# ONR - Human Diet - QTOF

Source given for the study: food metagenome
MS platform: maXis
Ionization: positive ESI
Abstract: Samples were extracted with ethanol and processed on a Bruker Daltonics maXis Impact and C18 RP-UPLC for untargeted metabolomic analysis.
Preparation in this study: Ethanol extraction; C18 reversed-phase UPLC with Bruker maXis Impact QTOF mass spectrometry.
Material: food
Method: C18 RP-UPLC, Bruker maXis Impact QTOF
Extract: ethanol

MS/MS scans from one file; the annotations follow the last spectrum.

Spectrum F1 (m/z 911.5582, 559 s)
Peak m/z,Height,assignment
283.019,100,C6H13NaO9P+
284.023,16,
305.983,9,
341.305,9,C21H41O3+
629.549,12,
630.562,5,
651.533,16,
652.535,9,
655.564,27,C41H76NaO4+
656.570,10,
911.568,29,C47H85NaO13P+ precursor
Spectrum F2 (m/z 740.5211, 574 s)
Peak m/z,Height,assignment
184.073,100,C5H15NO4P+
195.001,14,
317.255,6,
597.437,6,
598.413,9,
599.505,43,C39H67O4+
600.504,19,
601.518,13,C39H69O4+
602.519,6,
603.536,7,C39H71O4+
604.535,6,
Spectrum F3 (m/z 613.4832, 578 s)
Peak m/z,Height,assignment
95.086,18,C7H11+
109.101,13,C8H13+
119.085,13,C9H11+
121.102,14,C9H13+
133.101,11,C10H13+
135.116,18,C10H15+
147.117,16,C11H15+
149.133,14,C11H17+
159.117,11,C12H15+
173.132,12,C13H17+
259.206,16,C18H27O+
261.222,26,C18H29O+
335.258,50,C21H35O3+
336.259,13,
337.275,17,C21H37O3+
355.070,14,
595.473,24,C39H63O4+ loss of H2O
613.483,100,C39H65O5+ precursor
Spectrum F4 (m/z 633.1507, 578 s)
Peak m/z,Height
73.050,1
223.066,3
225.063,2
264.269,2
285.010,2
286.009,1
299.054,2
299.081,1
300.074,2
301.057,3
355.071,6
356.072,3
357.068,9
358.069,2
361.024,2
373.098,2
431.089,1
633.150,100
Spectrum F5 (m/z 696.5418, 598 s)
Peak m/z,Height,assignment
245.228,5,
250.253,10,C17H32N+
262.254,100,C18H32N+
263.258,18,
272.261,5,
280.263,12,C18H34NO+
504.475,4,
516.479,20,C34H62NO2+
517.484,9,
518.493,7,C34H64NO2+
534.488,5,C34H64NO3+
696.539,6,C40H74NO8+ precursor
Spectrum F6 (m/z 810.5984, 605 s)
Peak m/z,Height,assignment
86.097,4,C5H12N+
146.982,47,C2H5NaO4P+
184.074,100,
185.075,6,
207.999,14,C3H8NNaO6P+
605.547,21,C37H74NaO4+
606.560,10,
627.536,32,C41H71O4+
628.538,15,
629.542,8,
631.562,5,C39H76NaO4+
671.596,10,C42H80NaO4+
672.602,6,
751.529,35,
752.530,19,
753.524,6,
810.600,62,C44H86NNaO8P+ precursor
Spectrum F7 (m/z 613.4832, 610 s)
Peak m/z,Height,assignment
95.086,13,C7H11+
109.102,10,C8H13+
121.102,11,
133.101,11,C10H13+
135.116,8,
147.118,11,
159.116,9,C12H15+
161.132,12,C12H17+
163.150,8,
173.133,8,C13H17+
259.207,10,
261.222,18,C18H29O+
335.259,36,C21H35O3+
336.263,10,
337.275,19,C21H37O3+
595.473,17,C39H63O4+ loss of H2O
596.475,9,
613.484,100,C39H65O5+ precursor
Spectrum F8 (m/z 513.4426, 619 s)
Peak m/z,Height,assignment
160.076,100,C10H10NO+
161.080,10,
256.270,12,
283.262,11,
496.411,5,
497.427,5,
Spectrum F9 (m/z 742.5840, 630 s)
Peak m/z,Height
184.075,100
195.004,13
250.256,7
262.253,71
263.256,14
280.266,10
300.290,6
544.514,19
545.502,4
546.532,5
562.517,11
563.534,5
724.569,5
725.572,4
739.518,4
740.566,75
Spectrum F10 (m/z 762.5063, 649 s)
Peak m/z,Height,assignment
120.966,35,
164.009,100,C2H8NNaO4P+
184.074,85,
263.238,18,C18H31O+
264.240,6,
337.273,15,C21H37O3+
439.222,12,C21H37NaO6P+
457.232,7,C21H39NaO7P+
481.311,9,
599.507,35,
600.504,14,
601.510,7,
621.488,67,
622.494,24,
623.489,10,
719.461,43,C39H69NaO8P+ loss of C2H5N
720.470,14,C39H70NaO8P+•
762.508,62,C41H74NNaO8P+ precursor

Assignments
F1 (911.5582): Likely formula C47H85O13P ([M+Na]+, ion C47H85NaO13P+). Likely class: Glycerophospholipids. Estimated probability 0.95.
F2 (740.5211): Composition C41H75NO8P+; not identified further. Likely class: Glycerophospholipids. Estimated probability 1.00.
F3 (613.4832): Likely formula C39H64O5 ([M+H]+, ion C39H65O5+). Likely class: Glycerolipids.
F4 (633.1507): No confident match or formula.
F5 (696.5418): Likely formula C40H73NO8 ([M+H]+, ion C40H74NO8+). Likely class: Sphingolipids. Estimated probability 0.99.
F6 (810.5984): Composition C44H86NNaO8P+; not identified further. Likely class: Glycerophospholipids.
F7 (613.4832): Likely formula C39H64O5 ([M+H]+, ion C39H65O5+). Likely class: Glycerolipids. Estimated probability 0.94.
F8 (513.4426): [M+H]+ of C33H56N2O2; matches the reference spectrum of c1(O)ccc2[nH]cc(CCNC(=O)CCCCCCCCCCCCCCCCCCCCCC)c2c1. The spectrum does not place double bonds or branches.
F9 (742.5840): No confident match or formula.
F10 (762.5063): Composition C41H74NNaO8P+; not identified further. Likely class: Glycerophospholipids. Estimated probability 0.95.
